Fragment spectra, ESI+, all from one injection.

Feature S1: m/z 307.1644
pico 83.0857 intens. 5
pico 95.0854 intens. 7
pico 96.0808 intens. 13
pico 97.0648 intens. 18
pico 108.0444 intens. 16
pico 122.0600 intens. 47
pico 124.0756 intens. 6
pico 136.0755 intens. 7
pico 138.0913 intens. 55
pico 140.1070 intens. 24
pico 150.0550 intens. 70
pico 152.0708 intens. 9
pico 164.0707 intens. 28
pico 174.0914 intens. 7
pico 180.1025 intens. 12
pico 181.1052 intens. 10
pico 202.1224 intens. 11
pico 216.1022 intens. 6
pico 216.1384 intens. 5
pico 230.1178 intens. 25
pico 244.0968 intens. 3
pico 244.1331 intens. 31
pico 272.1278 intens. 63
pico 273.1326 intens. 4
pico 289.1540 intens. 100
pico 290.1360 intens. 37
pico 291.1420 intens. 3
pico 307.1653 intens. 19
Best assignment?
Composition C16H23N2O4+; not identified further. Confidence 0.98. Eluted at 3.5 min.
Peaks:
- 83.0857 C6H11+
- 95.0854 C7H11+
- 96.0808 C6H10N+
- 97.0648 C6H9O+
- 108.0444 C6H6NO+ loss of C10H17NO3
- 122.0600 C7H8NO+ loss of C9H15NO3
- 124.0756 C7H10NO+ loss of C9H13NO3
- 136.0755 C8H10NO+ loss of C8H13NO3
- 138.0913 C8H12NO+ loss of C8H11NO3
- 140.1070 C8H14NO+ loss of C8H9NO3
- 150.0550 C8H8NO2+ loss of C8H15NO2
- 152.0708 C8H10NO2+ loss of C8H13NO2
- 164.0707 C9H10NO2+ loss of C7H13NO2
- 174.0914 C11H12NO+ loss of C5H11NO3
- 180.1025 C10H14NO2+ loss of C6H9NO2
- 202.1224 C13H16NO+ loss of C3H7NO3
- 216.1022 C13H14NO2+ loss of C3H9NO2
- 216.1384 C14H18NO+ loss of C2H5NO3
- 230.1178 C14H16NO2+ loss of C2H7NO2
- 244.1331 C15H18NO2+ loss of CH5NO2
- 272.1278 C16H18NO3+ loss of H2O + NH3
- 289.1540 C16H21N2O3+ loss of H2O
- 307.1653 C16H23N2O4+ precursor

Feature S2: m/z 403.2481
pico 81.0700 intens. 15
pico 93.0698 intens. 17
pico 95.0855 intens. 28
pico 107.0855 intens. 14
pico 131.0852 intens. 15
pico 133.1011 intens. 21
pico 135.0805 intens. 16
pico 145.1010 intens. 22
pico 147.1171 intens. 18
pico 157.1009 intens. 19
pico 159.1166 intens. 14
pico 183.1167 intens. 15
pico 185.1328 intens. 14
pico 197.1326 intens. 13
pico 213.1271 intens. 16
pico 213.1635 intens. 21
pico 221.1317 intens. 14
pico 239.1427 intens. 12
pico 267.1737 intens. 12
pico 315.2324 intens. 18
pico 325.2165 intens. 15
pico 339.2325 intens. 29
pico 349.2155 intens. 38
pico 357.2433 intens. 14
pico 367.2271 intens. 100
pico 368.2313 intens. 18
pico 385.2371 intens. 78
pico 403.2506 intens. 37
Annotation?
Composition C24H35O5+; not identified further. Confidence 1.00. Eluted at 3.5 min.
Peaks:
- 81.0700 C6H9+
- 93.0698 C7H9+
- 95.0855 C7H11+
- 107.0855 C8H11+
- 131.0852 C10H11+
- 133.1011 C10H13+
- 135.0805 C9H11O+
- 145.1010 C11H13+
- 147.1171 C11H15+
- 157.1009 C12H13+
- 159.1166 C12H15+
- 183.1167 C14H15+
- 185.1328 C14H17+
- 197.1326 C15H17+
- 213.1271 C15H17O+ loss of C9H18O4
- 213.1635 C16H21+ loss of C8H14O5
- 221.1317 C17H17+ loss of C7H18O5
- 239.1427 C17H19O+ loss of C7H16O4
- 267.1737 C19H23O+ loss of C5H12O4
- 315.2324 C21H31O2+ loss of C3H4O3
- 325.2165 C22H29O2+ loss of C2H6O3
- 339.2325 C23H31O2+ loss of CH2O2 + H2O
- 349.2155 C24H29O2+ loss of 3 H2O
- 357.2433 C23H33O3+ loss of CH2O2
- 367.2271 C24H31O3+ loss of 2 H2O
- 385.2371 C24H33O4+ loss of H2O
- 403.2506 C24H35O5+ precursor

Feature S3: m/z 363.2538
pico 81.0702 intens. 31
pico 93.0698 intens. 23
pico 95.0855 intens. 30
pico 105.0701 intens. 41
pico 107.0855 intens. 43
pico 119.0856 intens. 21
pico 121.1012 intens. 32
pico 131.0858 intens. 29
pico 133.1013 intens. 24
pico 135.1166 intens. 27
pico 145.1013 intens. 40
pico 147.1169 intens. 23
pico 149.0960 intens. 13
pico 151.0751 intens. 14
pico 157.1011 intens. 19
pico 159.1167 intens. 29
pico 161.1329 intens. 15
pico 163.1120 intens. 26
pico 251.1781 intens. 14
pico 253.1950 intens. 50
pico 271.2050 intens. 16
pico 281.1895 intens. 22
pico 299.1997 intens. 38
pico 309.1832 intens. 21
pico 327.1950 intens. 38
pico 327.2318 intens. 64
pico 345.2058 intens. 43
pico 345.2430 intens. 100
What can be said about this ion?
Composition C22H35O4+; not identified further. Confidence 1.00. Eluted at 3.6 min.
Possible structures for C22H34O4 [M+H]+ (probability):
- CC1C(=O)OC2CC3C4CCC5CC(O)C(O)CC5(C)C4CCC3(C)C21 6%
- CC(C(=O)O)C1CCC2C3CCC4CC(O)CCC4(C)C3C(=O)CC12C 4%
- other 90%
Peaks:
- 81.0702 C6H9+
- 93.0698 C7H9+
- 95.0855 C7H11+
- 105.0701 C8H9+
- 107.0855 C8H11+
- 119.0856 C9H11+
- 121.1012 C9H13+
- 131.0858 C10H11+
- 133.1013 C10H13+
- 135.1166 C10H15+
- 145.1013 C11H13+
- 147.1169 C11H15+
- 149.0960 C10H13O+
- 151.0751 C9H11O2+
- 157.1011 C12H13+
- 159.1167 C12H15+
- 161.1329 C12H17+
- 163.1120 C11H15O+
- 253.1950 C19H25+ loss of C3H10O4
- 271.2050 C19H27O+ loss of C3H8O3
- 281.1895 C20H25O+ loss of C2H10O3
- 299.1997 C20H27O2+ loss of C2H8O2
- 327.2318 C22H31O2+ loss of 2 H2O
- 345.2430 C22H33O3+ loss of H2O

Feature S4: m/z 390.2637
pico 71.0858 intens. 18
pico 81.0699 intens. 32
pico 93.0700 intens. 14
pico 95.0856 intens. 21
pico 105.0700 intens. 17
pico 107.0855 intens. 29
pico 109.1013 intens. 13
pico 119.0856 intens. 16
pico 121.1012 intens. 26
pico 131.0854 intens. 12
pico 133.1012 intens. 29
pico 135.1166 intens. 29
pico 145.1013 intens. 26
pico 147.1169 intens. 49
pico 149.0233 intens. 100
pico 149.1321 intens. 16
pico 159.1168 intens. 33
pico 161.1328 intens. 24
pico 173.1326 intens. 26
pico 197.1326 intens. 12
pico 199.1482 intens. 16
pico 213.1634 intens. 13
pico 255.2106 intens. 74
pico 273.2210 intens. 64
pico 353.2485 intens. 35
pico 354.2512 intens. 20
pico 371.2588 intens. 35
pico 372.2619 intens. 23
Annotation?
Composition C23H36NO4+; not identified further. Confidence 0.99. Eluted at 3.6 min.
Peaks:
- 71.0858 C5H11+
- 81.0699 C6H9+
- 93.0700 C7H9+
- 95.0856 C7H11+
- 105.0700 C8H9+
- 107.0855 C8H11+
- 109.1013 C8H13+
- 119.0856 C9H11+
- 121.1012 C9H13+
- 131.0854 C10H11+
- 133.1012 C10H13+
- 135.1166 C10H15+
- 145.1013 C11H13+
- 147.1169 C11H15+
- 149.0233 C8H5O3+
- 149.1321 C11H17+
- 159.1168 C12H15+
- 161.1328 C12H17+
- 173.1326 C13H17+
- 197.1326 C15H17+ loss of C8H19NO4
- 199.1482 C15H19+ loss of C8H17NO4
- 213.1634 C16H21+ loss of C7H15NO4
- 255.2106 C19H27+ loss of C4H9NO4
- 273.2210 C19H29O+ loss of C4H7NO3

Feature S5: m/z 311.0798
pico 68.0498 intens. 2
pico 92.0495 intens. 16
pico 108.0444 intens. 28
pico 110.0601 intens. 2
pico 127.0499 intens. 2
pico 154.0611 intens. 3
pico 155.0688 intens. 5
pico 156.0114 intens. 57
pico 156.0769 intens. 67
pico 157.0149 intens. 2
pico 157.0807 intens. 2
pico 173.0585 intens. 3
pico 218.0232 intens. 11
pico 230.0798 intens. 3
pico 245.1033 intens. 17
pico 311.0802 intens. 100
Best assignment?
Neutral formula C12H14N4O4S ([M+H]+); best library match Sulfadimethoxine, SMILES COc1cc(NS(=O)(=O)c2ccc(N)cc2)nc(OC)n1. The isomer Sulfadoxine (COc1ncnc(NS(=O)(=O)c2ccc(N)cc2)c1OC) fits about as well. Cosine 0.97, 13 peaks. Eluted at 3.6 min.
Peaks:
- 92.0495 C6H6N+
- 108.0444 C6H6NO+
- 110.0601 C6H8NO+
- 127.0499 C5H7N2O2+ loss of C7H8N2O2S
- 154.0611 C6H8N3O2+ loss of C6H7NO2S
- 156.0114 C6H6NO2S+ loss of C6H9N3O2
- 156.0769 C6H10N3O2+ loss of C6H5NO2S
- 218.0232 C6H8N3O4S+ loss of C6H7N
- 245.1033 C12H13N4O2+ loss of H2O2S
- 311.0802 C12H15N4O4S+ precursor

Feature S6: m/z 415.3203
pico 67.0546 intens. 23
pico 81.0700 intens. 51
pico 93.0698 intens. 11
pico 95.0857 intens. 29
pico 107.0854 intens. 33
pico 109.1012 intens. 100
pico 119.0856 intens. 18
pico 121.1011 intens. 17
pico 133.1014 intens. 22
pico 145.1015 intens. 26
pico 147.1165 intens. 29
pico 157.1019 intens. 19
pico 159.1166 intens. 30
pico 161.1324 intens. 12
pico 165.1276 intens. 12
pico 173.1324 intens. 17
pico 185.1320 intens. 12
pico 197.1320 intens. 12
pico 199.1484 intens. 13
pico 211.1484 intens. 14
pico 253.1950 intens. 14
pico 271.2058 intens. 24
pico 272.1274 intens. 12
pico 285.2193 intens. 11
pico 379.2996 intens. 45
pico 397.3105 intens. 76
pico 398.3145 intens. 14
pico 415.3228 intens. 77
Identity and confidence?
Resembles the [M+H-H2O]+ spectrum of cholestan-6-oxo-3,5-diol (LMST01010126) (CC(C)CCCC(C)C1CCC2C3CC(=O)C4(O)CC(O)CCC4(C)C3CCC12C, m/z 401.3414); the precursor differs by +O -H2. 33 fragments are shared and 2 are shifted. That gives C27H43O3+. The formula is firmer than the structure. Eluted at 3.6 min.
Peaks:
- 67.0546 C5H7+
- 81.0700 C6H9+
- 93.0698 C7H9+
- 95.0857 C7H11+
- 107.0854 C8H11+
- 109.1012 C8H13+
- 119.0856 C9H11+
- 121.1011 C9H13+
- 133.1014 C10H13+
- 145.1015 C11H13+
- 147.1165 C11H15+
- 157.1019 C12H13+
- 159.1166 C12H15+
- 161.1324 C12H17+
- 173.1324 C13H17+
- 185.1320 C14H17+
- 199.1484 C15H19+
- 211.1484 C16H19+
- 253.1950 C19H25+ loss of C8H18O3
- 379.2996 C27H39O+ loss of 2 H2O
- 397.3105 C27H41O2+ loss of H2O
- 415.3228 C27H43O3+ precursor

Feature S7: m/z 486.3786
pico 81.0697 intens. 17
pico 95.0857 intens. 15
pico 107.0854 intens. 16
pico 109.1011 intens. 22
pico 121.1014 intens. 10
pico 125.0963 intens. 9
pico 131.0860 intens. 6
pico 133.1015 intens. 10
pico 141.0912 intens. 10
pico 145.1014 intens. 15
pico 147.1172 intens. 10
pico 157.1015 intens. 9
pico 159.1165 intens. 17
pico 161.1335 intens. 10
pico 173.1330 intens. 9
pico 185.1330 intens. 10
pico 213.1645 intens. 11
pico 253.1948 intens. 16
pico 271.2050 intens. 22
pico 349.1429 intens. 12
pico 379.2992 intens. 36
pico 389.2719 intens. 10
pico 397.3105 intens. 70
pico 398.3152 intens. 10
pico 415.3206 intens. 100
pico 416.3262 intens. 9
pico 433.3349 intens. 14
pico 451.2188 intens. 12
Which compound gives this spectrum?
Likely formula C27H48O6 ([M+NH4]+, ion C27H52NO6+). Confidence 0.94. Eluted at 3.7 min.
Peaks:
- 81.0697 C6H9+
- 95.0857 C7H11+
- 107.0854 C8H11+
- 109.1011 C8H13+
- 121.1014 C9H13+
- 125.0963 C8H13O+
- 131.0860 C10H11+
- 133.1015 C10H13+
- 141.0912 C8H13O2+
- 145.1014 C11H13+
- 147.1172 C11H15+
- 157.1015 C12H13+
- 159.1165 C12H15+
- 161.1335 C12H17+
- 173.1330 C13H17+
- 185.1330 C14H17+
- 213.1645 C16H21+
- 253.1948 C19H25+
- 397.3105 C27H41O2+ loss of H11NO4
- 415.3206 C27H43O3+ loss of H9NO3

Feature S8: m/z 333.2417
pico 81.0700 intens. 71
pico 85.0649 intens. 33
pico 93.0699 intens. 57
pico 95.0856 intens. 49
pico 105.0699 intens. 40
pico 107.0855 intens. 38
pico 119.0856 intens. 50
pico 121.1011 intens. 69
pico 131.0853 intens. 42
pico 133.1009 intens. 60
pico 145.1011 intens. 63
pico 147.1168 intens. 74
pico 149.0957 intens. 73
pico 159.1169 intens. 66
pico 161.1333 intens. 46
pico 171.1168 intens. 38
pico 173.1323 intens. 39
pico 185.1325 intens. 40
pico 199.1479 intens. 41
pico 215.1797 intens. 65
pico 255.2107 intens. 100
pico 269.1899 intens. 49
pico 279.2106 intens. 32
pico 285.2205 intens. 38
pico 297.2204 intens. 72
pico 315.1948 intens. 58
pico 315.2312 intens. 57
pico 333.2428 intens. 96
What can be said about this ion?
Likely formula C21H32O3 ([M+H]+, ion C21H33O3+). Class: Steroids and steroid derivatives. Confidence 0.89. Eluted at 3.7 min.
Possible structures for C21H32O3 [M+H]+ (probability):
- 11alpha-Hydroxy-5beta-pregnane-3,20-dione, CC(=O)C1CCC2C3CCC4CC(=O)CCC4(C)C3C(O)CC12C 30%
- CC(=O)C1CCC2C3CCC4CC(O)CCC4(C)C3C3OC3C12C 13%
- 12-hydroxypregnane-3,20-dione, CC(=O)C1CCC2C3CCC4CC(=O)CCC4(C)C3CC(O)C12C 5%
- 5beta-dihydrodeoxycorticosterone, CC12CCC(=O)CC1CCC1C2CCC2(C)C(C(=O)CO)CCC12 3%
- other 49%
Peaks:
- 81.0700 C6H9+
- 85.0649 C5H9O+
- 93.0699 C7H9+
- 95.0856 C7H11+
- 105.0699 C8H9+
- 107.0855 C8H11+
- 119.0856 C9H11+
- 121.1011 C9H13+
- 131.0853 C10H11+
- 133.1009 C10H13+
- 145.1011 C11H13+ loss of C10H20O3
- 147.1168 C11H15+ loss of C10H18O3
- 149.0957 C10H13O+ loss of C11H20O2
- 159.1169 C12H15+ loss of C9H18O3
- 161.1333 C12H17+ loss of C9H16O3
- 171.1168 C13H15+ loss of C8H18O3
- 173.1323 C13H17+ loss of C8H16O3
- 185.1325 C14H17+ loss of C7H16O3
- 199.1479 C15H19+ loss of C6H14O3
- 215.1797 C16H23+ loss of C5H10O3
- 255.2107 C19H27+ loss of C2H6O3
- 269.1899 C19H25O+ loss of C2H8O2
- 279.2106 C21H27+ loss of 3 H2O
- 285.2205 C20H29O+ loss of CH4O2
- 297.2204 C21H29O+ loss of 2 H2O
- 315.2312 C21H31O2+ loss of H2O
- 333.2428 C21H33O3+ precursor

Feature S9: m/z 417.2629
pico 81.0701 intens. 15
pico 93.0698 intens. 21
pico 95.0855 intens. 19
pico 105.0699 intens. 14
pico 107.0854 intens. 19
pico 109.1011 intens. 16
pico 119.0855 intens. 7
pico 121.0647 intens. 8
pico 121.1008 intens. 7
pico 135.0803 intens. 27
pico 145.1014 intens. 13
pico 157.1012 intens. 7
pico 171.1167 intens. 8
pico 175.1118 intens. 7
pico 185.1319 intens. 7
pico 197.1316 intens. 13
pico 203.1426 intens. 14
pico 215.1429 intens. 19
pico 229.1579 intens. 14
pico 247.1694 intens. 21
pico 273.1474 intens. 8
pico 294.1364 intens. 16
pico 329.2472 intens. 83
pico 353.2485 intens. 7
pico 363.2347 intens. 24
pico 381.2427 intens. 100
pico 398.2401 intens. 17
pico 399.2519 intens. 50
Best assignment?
Composition C25H37O5+; not identified further. Confidence 1.00. Eluted at 3.7 min.
Peaks:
- 81.0701 C6H9+
- 93.0698 C7H9+
- 95.0855 C7H11+
- 105.0699 C8H9+
- 107.0854 C8H11+
- 109.1011 C8H13+
- 119.0855 C9H11+
- 121.0647 C8H9O+
- 121.1008 C9H13+
- 135.0803 C9H11O+
- 145.1014 C11H13+
- 157.1012 C12H13+
- 171.1167 C13H15+
- 175.1118 C12H15O+
- 185.1319 C14H17+
- 197.1316 C15H17+
- 203.1426 C14H19O+
- 215.1429 C15H19O+
- 229.1579 C16H21O+ loss of C9H16O4
- 247.1694 C16H23O2+ loss of C9H14O3
- 329.2472 C22H33O2+ loss of C3H4O3
- 353.2485 C24H33O2+ loss of CH2O2 + H2O
- 381.2427 C25H33O3+ loss of 2 H2O
- 399.2519 C25H35O4+ loss of H2O

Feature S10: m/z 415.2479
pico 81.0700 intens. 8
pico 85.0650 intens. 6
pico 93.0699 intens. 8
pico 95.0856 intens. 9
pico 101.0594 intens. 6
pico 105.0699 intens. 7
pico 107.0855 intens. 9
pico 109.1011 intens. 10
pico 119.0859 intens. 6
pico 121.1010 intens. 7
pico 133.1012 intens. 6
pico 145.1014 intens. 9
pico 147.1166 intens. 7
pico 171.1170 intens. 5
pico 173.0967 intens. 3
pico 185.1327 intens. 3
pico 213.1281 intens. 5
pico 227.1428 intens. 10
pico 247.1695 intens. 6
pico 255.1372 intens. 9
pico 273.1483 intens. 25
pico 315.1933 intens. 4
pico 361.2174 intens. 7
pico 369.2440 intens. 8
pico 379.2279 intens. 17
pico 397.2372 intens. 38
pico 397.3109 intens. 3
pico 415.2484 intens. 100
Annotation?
Composition C25H35O5+; not identified further. Confidence 0.98. Eluted at 3.7 min.
Peaks:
- 81.0700 C6H9+
- 85.0650 C5H9O+
- 93.0699 C7H9+
- 95.0856 C7H11+
- 101.0594 C5H9O2+
- 105.0699 C8H9+
- 107.0855 C8H11+
- 109.1011 C8H13+
- 119.0859 C9H11+
- 121.1010 C9H13+
- 133.1012 C10H13+
- 145.1014 C11H13+
- 147.1166 C11H15+
- 171.1170 C13H15+
- 173.0967 C12H13O+
- 185.1327 C14H17+
- 213.1281 C15H17O+
- 227.1428 C16H19O+ loss of C9H16O4
- 247.1695 C16H23O2+ loss of C9H12O3
- 255.1372 C17H19O2+ loss of C8H16O3
- 273.1483 C17H21O3+ loss of C8H14O2
- 361.2174 C25H29O2+ loss of 3 H2O
- 369.2440 C24H33O3+ loss of CH2O2
- 379.2279 C25H31O3+ loss of 2 H2O
- 397.2372 C25H33O4+ loss of H2O
- 415.2484 C25H35O5+ precursor

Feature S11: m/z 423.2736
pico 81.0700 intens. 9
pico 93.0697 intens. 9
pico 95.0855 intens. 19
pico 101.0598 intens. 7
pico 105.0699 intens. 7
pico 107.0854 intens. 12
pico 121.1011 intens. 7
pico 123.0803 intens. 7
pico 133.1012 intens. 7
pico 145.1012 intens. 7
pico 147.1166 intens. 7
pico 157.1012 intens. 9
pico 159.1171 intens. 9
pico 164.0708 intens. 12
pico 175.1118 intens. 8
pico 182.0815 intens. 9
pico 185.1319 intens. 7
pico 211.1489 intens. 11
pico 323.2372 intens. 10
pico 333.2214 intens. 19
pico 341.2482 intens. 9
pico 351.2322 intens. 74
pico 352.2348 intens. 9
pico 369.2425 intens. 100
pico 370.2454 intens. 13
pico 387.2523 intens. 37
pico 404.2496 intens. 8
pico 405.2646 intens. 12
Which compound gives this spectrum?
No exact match. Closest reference: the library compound, CC(CCC(=O)O)C1CCC2C3C(=O)C(O)C4CC(O)CCC4(C)C3CCC12C ([M+H]+ 407.2792), shifted by +15.9949 (+O). 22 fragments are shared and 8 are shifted. Likely C24H38O6, observed as [M+H]+. The scaffold is a hypothesis. Eluted at 3.7 min.
Peaks:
- 81.0700 C6H9+
- 93.0697 C7H9+
- 95.0855 C7H11+
- 105.0699 C8H9+
- 107.0854 C8H11+
- 121.1011 C9H13+
- 123.0803 C8H11O+
- 133.1012 C10H13+
- 145.1012 C11H13+
- 147.1166 C11H15+
- 157.1012 C12H13+
- 159.1171 C12H15+
- 175.1118 C12H15O+
- 185.1319 C14H17+
- 211.1489 C16H19+
- 323.2372 C23H31O+ loss of CH8O5
- 333.2214 C24H29O+ loss of H10O5
- 341.2482 C23H33O2+ loss of CH6O4
- 351.2322 C24H31O2+ loss of H8O4
- 369.2425 C24H33O3+ loss of 3 H2O
- 387.2523 C24H35O4+ loss of 2 H2O
- 405.2646 C24H37O5+ loss of H2O

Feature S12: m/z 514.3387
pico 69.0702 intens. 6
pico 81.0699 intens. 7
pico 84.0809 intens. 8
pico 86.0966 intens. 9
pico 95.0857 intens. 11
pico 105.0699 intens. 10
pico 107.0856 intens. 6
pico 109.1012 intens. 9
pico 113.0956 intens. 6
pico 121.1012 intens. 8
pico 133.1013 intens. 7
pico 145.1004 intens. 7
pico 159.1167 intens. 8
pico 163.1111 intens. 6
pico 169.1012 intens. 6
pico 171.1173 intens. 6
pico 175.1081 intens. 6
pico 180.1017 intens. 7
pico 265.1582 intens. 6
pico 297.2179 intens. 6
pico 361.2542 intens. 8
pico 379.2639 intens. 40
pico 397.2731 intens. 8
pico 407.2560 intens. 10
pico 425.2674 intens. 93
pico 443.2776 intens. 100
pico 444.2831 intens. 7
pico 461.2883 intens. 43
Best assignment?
Likely formula C27H44O8 ([M+NH4]+, ion C27H48NO8+). Class: Steroids and steroid derivatives. Confidence 0.93. Eluted at 3.7 min.
Peaks:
- 69.0702 C5H9+
- 81.0699 C6H9+
- 95.0857 C7H11+
- 105.0699 C8H9+
- 107.0856 C8H11+
- 109.1012 C8H13+
- 113.0956 C7H13O+
- 121.1012 C9H13+
- 133.1013 C10H13+
- 145.1004 C11H13+
- 159.1167 C12H15+
- 163.1111 C11H15O+
- 169.1012 C13H13+
- 171.1173 C13H15+
- 180.1017 C10H14NO2+
- 265.1582 C19H21O+
- 379.2639 C26H35O2+ loss of CH13NO6
- 397.2731 C26H37O3+ loss of CH11NO5
- 425.2674 C27H37O4+ loss of H11NO4
- 443.2776 C27H39O5+ loss of H9NO3
- 461.2883 C27H41O6+ loss of 2 H2O + NH3

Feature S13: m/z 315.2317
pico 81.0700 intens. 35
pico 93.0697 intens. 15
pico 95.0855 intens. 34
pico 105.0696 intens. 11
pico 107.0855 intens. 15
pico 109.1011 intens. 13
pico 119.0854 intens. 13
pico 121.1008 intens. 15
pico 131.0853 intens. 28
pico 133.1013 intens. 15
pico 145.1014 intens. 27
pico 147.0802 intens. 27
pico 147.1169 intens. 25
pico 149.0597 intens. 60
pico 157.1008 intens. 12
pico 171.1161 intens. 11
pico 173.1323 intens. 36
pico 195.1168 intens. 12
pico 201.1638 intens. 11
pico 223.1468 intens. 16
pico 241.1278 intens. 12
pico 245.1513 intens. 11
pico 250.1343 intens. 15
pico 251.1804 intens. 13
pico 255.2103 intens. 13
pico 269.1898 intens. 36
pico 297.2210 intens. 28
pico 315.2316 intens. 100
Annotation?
Composition C21H31O2+; not identified further. Confidence 1.00. May be an in-source fragment of S8. Eluted at 3.7 min.
Peaks:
- 81.0700 C6H9+
- 93.0697 C7H9+
- 95.0855 C7H11+
- 105.0696 C8H9+
- 107.0855 C8H11+
- 109.1011 C8H13+
- 119.0854 C9H11+ loss of C12H20O2
- 121.1008 C9H13+ loss of C12H18O2
- 131.0853 C10H11+ loss of C11H20O2
- 133.1013 C10H13+ loss of C11H18O2
- 145.1014 C11H13+ loss of C10H18O2
- 147.0802 C10H11O+ loss of C11H20O
- 147.1169 C11H15+ loss of C10H16O2
- 149.0597 C9H9O2+ loss of C12H22
- 157.1008 C12H13+ loss of C9H18O2
- 171.1161 C13H15+ loss of C8H16O2
- 173.1323 C13H17+ loss of C8H14O2
- 201.1638 C15H21+ loss of C6H10O2
- 251.1804 C19H23+ loss of C2H8O2
- 255.2103 C19H27+ loss of C2H4O2
- 269.1898 C19H25O+ loss of C2H6O
- 297.2210 C21H29O+ loss of H2O
- 315.2316 C21H31O2+ precursor

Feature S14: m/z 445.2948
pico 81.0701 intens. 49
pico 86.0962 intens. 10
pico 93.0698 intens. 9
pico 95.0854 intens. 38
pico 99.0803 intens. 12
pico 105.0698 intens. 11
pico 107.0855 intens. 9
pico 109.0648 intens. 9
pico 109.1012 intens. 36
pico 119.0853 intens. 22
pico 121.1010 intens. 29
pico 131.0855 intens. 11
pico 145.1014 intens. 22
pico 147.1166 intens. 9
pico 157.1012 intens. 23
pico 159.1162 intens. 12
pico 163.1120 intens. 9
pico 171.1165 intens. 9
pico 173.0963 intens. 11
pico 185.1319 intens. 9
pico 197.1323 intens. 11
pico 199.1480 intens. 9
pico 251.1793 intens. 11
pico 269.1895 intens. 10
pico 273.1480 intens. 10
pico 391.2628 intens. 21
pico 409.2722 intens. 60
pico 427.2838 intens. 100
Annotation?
Composition C27H41O5+; not identified further. Confidence 0.99. Eluted at 3.8 min.
Peaks:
- 81.0701 C6H9+
- 93.0698 C7H9+
- 95.0854 C7H11+
- 99.0803 C6H11O+
- 105.0698 C8H9+
- 107.0855 C8H11+
- 109.0648 C7H9O+
- 109.1012 C8H13+
- 119.0853 C9H11+
- 121.1010 C9H13+
- 131.0855 C10H11+
- 145.1014 C11H13+
- 147.1166 C11H15+
- 157.1012 C12H13+
- 159.1162 C12H15+
- 163.1120 C11H15O+
- 171.1165 C13H15+
- 173.0963 C12H13O+
- 185.1319 C14H17+
- 197.1323 C15H17+
- 199.1480 C15H19+
- 251.1793 C19H23+ loss of C8H18O5
- 269.1895 C19H25O+ loss of C8H16O4
- 273.1480 C17H21O3+ loss of C10H20O2
- 391.2628 C27H35O2+ loss of 3 H2O
- 409.2722 C27H37O3+ loss of 2 H2O
- 427.2838 C27H39O4+ loss of H2O

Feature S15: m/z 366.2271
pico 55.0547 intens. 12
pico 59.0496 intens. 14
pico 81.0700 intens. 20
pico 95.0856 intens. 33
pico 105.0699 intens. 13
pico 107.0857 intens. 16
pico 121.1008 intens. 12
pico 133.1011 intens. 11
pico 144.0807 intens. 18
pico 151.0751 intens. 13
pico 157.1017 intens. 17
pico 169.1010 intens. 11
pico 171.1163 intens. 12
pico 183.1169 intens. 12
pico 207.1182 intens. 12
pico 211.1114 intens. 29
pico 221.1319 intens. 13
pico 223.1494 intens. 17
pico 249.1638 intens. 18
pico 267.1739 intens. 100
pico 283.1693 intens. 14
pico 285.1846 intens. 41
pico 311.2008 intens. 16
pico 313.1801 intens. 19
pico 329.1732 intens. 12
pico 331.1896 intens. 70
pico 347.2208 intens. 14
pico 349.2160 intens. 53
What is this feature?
Likely formula C20H28O5 ([M+NH4]+, ion C20H32NO5+). Confidence 0.99. Eluted at 3.8 min.
Possible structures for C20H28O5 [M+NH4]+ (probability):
- C=C1C(=O)C23CCC4C(C)(C(=O)O)CCCC4(C)C2(O)C(O)CC1C3 6%
- Geopyxin A, C=C1C(=O)C23CC1CCC2C1(C)C(O)CCC(C)(C(=O)O)C1CC3O 5%
- C=C1C(=O)C23C(O)CC4C(C)(C(=O)O)CCCC4(C)C2CCC1C3O 3%
- other 86%
Peaks:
- 55.0547 C4H7+
- 59.0496 C3H7O+
- 81.0700 C6H9+
- 95.0856 C7H11+
- 105.0699 C8H9+
- 107.0857 C8H11+
- 121.1008 C9H13+
- 133.1011 C10H13+
- 151.0751 C9H11O2+
- 157.1017 C12H13+
- 169.1010 C13H13+ loss of C7H19NO5
- 171.1163 C13H15+ loss of C7H17NO5
- 183.1169 C14H15+ loss of C6H17NO5
- 221.1319 C17H17+ loss of C3H15NO5
- 249.1638 C19H21+ loss of CH11NO5
- 267.1739 C19H23O+ loss of CH9NO4
- 283.1693 C19H23O2+ loss of CH9NO3
- 285.1846 C19H25O2+ loss of CH7NO3
- 313.1801 C20H25O3+ loss of 2 H2O + NH3
- 331.1896 C20H27O4+ loss of H2O + NH3

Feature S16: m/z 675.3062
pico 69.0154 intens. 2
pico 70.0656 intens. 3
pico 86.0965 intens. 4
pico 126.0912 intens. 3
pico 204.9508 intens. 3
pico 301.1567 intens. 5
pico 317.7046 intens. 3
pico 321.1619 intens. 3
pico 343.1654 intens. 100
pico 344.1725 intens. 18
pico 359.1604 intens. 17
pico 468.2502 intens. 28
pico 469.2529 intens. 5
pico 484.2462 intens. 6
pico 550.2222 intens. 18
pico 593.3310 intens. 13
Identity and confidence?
No annotation. Eluted at 3.8 min.

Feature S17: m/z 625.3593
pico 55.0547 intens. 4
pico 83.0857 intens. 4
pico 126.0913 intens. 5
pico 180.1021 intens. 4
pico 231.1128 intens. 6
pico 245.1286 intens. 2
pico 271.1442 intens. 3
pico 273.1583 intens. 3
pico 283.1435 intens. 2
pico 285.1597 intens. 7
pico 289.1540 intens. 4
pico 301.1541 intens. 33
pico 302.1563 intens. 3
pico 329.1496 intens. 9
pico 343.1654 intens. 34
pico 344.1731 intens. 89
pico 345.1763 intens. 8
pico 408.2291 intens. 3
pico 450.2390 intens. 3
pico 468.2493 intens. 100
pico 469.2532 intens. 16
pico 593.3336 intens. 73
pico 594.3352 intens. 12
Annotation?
Likely formula C34H48N4O7 ([M+H]+, ion C34H49N4O7+). Confidence 0.98. Eluted at 3.9 min.
Peaks:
- 83.0857 C6H11+
- 126.0913 C7H12NO+
- 180.1021 C10H14NO2+
- 231.1128 C13H15N2O2+
- 285.1597 C17H21N2O2+
- 289.1540 C16H21N2O3+
- 301.1541 C17H21N2O3+
- 329.1496 C18H21N2O4+
- 343.1654 C19H23N2O4+
- 344.1731 C19H24N2O4+•
- 468.2493 C26H34N3O5+ loss of C8H15NO2
- 593.3336 C33H45N4O6+ loss of CH4O

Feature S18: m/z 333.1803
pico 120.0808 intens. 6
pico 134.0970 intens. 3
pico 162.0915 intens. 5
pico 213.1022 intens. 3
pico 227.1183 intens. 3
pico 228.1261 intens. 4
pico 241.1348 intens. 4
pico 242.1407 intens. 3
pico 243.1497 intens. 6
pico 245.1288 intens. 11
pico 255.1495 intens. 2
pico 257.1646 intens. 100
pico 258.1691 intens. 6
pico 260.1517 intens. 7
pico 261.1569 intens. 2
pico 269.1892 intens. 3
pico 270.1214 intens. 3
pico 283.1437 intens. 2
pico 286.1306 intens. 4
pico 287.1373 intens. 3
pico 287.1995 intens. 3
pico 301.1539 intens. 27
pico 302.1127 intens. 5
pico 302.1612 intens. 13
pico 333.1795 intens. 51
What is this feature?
Likely formula C18H24N2O4 ([M+H]+, ion C18H25N2O4+). Confidence 0.98. Eluted at 3.9 min.
Peaks:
- 120.0808 C8H10N+
- 162.0915 C10H12NO+ loss of C8H13NO3
- 243.1497 C15H19N2O+ loss of C3H6O3
- 245.1288 C14H17N2O2+ loss of C4H8O2
- 257.1646 C16H21N2O+ loss of C2H4O3
- 301.1539 C17H21N2O3+ loss of CH4O
- 333.1795 C18H25N2O4+ precursor

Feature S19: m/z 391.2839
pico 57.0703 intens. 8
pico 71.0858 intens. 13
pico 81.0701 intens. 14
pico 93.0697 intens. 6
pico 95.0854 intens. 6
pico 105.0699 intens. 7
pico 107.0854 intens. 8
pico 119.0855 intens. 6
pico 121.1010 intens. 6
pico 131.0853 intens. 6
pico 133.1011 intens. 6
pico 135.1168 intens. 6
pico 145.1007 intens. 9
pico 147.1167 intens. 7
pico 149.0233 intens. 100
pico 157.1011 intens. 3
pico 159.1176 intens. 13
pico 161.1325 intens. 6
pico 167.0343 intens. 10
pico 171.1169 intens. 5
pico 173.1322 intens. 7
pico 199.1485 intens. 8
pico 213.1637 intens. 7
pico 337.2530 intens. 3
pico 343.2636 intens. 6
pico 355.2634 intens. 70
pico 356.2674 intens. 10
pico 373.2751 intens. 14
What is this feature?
Composition C24H39O4+; not identified further. Confidence 1.00. Eluted at 3.9 min.
Peaks:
- 57.0703 C4H9+
- 71.0858 C5H11+
- 81.0701 C6H9+
- 93.0697 C7H9+
- 95.0854 C7H11+
- 105.0699 C8H9+
- 107.0854 C8H11+
- 119.0855 C9H11+
- 121.1010 C9H13+
- 131.0853 C10H11+
- 133.1011 C10H13+
- 135.1168 C10H15+
- 145.1007 C11H13+
- 147.1167 C11H15+
- 149.0233 C8H5O3+
- 159.1176 C12H15+
- 161.1325 C12H17+
- 167.0343 C8H7O4+
- 171.1169 C13H15+
- 173.1322 C13H17+
- 199.1485 C15H19+ loss of C9H20O4
- 213.1637 C16H21+ loss of C8H18O4
- 343.2636 C23H35O2+ loss of CH4O2
- 355.2634 C24H35O2+ loss of 2 H2O
- 373.2751 C24H37O3+ loss of H2O

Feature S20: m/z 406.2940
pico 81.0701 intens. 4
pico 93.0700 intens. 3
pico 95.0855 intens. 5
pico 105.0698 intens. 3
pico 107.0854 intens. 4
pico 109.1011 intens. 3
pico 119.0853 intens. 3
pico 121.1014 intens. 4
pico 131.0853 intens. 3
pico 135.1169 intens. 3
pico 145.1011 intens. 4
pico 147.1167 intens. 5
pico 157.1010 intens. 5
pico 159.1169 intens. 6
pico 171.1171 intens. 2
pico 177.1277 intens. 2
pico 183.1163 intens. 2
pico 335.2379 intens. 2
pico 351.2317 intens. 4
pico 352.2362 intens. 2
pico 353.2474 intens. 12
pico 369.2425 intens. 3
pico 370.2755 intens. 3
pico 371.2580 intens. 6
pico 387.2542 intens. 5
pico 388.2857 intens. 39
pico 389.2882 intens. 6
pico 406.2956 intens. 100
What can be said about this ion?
Composition C24H40NO4+; not identified further. Class: Steroids and steroid derivatives. Confidence 0.97. Eluted at 3.9 min.
Peaks:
- 81.0701 C6H9+
- 93.0700 C7H9+
- 95.0855 C7H11+
- 105.0698 C8H9+
- 107.0854 C8H11+
- 109.1011 C8H13+
- 119.0853 C9H11+
- 121.1014 C9H13+
- 131.0853 C10H11+
- 135.1169 C10H15+
- 145.1011 C11H13+
- 147.1167 C11H15+
- 157.1010 C12H13+
- 159.1169 C12H15+
- 171.1171 C13H15+
- 177.1277 C12H17O+
- 183.1163 C14H15+
- 335.2379 C24H31O+ loss of H9NO3
- 353.2474 C24H33O2+ loss of 2 H2O + NH3
- 370.2755 C24H36NO2+ loss of 2 H2O
- 371.2580 C24H35O3+ loss of H2O + NH3
- 388.2857 C24H38NO3+ loss of H2O
- 406.2956 C24H40NO4+ precursor

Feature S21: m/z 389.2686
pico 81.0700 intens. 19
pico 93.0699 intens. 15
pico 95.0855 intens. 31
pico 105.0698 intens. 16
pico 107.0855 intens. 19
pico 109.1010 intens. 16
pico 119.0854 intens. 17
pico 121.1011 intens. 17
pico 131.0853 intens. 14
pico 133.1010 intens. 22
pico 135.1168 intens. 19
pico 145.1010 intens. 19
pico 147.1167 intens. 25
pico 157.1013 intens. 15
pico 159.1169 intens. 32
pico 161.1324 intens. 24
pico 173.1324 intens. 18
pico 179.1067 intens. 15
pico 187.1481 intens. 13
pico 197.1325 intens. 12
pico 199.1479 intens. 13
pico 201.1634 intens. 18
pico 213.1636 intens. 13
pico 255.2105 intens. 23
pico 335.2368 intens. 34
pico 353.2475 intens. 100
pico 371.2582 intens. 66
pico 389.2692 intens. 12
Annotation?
Composition C24H37O4+; not identified further. Confidence 1.00. Eluted at 3.9 min.
Peaks:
- 81.0700 C6H9+
- 93.0699 C7H9+
- 95.0855 C7H11+
- 105.0698 C8H9+
- 107.0855 C8H11+
- 109.1010 C8H13+
- 119.0854 C9H11+
- 121.1011 C9H13+
- 131.0853 C10H11+
- 133.1010 C10H13+
- 135.1168 C10H15+
- 145.1010 C11H13+
- 147.1167 C11H15+
- 157.1013 C12H13+
- 159.1169 C12H15+
- 161.1324 C12H17+
- 173.1324 C13H17+
- 179.1067 C11H15O2+
- 187.1481 C14H19+
- 197.1325 C15H17+ loss of C9H20O4
- 199.1479 C15H19+ loss of C9H18O4
- 201.1634 C15H21+ loss of C9H16O4
- 213.1636 C16H21+ loss of C8H16O4
- 255.2105 C19H27+ loss of C5H10O4
- 335.2368 C24H31O+ loss of 3 H2O
- 353.2475 C24H33O2+ loss of 2 H2O
- 371.2582 C24H35O3+ loss of H2O
- 389.2692 C24H37O4+ precursor

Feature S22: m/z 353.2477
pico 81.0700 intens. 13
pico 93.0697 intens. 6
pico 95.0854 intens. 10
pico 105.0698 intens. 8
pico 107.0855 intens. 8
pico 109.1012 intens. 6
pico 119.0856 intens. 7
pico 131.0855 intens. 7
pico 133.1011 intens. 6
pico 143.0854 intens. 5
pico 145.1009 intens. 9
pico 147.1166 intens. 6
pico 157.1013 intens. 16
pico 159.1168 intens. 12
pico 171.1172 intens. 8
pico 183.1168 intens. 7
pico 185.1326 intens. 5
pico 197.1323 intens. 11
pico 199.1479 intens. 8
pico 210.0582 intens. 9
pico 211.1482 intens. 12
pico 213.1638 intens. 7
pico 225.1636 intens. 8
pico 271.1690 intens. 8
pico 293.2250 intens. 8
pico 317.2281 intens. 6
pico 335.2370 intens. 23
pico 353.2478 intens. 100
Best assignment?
Composition C24H33O2+; not identified further. Possibly formed in the source. Confidence 0.99. Eluted at 3.9 min.
Peaks:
- 81.0700 C6H9+
- 93.0697 C7H9+
- 95.0854 C7H11+
- 105.0698 C8H9+
- 107.0855 C8H11+
- 109.1012 C8H13+
- 119.0856 C9H11+
- 131.0855 C10H11+
- 133.1011 C10H13+
- 143.0854 C11H11+
- 145.1009 C11H13+
- 147.1166 C11H15+
- 157.1013 C12H13+ loss of C12H20O2
- 159.1168 C12H15+ loss of C12H18O2
- 171.1172 C13H15+ loss of C11H18O2
- 183.1168 C14H15+ loss of C10H18O2
- 185.1326 C14H17+ loss of C10H16O2
- 197.1323 C15H17+ loss of C9H16O2
- 199.1479 C15H19+ loss of C9H14O2
- 211.1482 C16H19+ loss of C8H14O2
- 213.1638 C16H21+ loss of C8H12O2
- 225.1636 C17H21+ loss of C7H12O2
- 271.1690 C18H23O2+ loss of C6H10
- 335.2370 C24H31O+ loss of H2O
- 353.2478 C24H33O2+ precursor

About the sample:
Organism: Rattus norvegicus
Instrument: maXis
Study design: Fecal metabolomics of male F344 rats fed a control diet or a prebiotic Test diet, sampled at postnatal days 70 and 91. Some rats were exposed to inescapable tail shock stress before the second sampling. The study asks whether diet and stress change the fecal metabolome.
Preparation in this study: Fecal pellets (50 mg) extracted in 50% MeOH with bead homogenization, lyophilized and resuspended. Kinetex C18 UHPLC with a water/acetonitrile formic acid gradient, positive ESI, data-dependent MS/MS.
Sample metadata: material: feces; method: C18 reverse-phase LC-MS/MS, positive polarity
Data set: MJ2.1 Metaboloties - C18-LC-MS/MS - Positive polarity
